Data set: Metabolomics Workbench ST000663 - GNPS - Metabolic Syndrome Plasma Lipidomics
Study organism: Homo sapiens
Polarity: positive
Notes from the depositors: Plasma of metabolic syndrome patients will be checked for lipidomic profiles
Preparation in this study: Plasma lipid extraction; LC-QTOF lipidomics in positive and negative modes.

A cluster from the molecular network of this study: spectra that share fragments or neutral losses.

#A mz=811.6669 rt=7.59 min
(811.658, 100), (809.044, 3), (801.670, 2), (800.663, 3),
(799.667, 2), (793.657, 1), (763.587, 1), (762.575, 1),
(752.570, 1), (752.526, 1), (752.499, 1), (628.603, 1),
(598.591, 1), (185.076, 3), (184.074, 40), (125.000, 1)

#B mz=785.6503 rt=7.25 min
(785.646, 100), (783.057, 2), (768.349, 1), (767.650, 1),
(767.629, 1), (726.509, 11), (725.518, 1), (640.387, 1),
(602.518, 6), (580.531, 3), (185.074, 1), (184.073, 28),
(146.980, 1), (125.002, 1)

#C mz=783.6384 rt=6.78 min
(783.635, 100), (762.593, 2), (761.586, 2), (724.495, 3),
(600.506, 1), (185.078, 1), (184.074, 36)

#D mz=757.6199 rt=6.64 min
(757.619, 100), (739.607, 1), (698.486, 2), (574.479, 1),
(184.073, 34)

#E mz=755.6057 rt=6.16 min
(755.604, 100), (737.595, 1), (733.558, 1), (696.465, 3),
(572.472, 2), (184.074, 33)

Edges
D = E +H2 (2.014)
B = D +C2H4 (28.030)
C = E +C2H4 (28.033)
A = B +C2H2 (26.017)

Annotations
D: sphingomyelin; SM 38:2;O2; C43H85N2O6P; [M+H]+. Only the total of carbons and double bonds is known.
E: C43H84N2O6P+; most likely C43H83N2O6P as [M+H]+. No structure assigned. Class: Sphingolipids.
B: [M+H]+ of SM 40:2;O2, C45H89N2O6P.
C: Level 3: SM 40:3;O2 | C45H87N2O6P | [M+H]+.
A: Level 3: SM 42:3;O2 | C47H91N2O6P | [M+H]+.
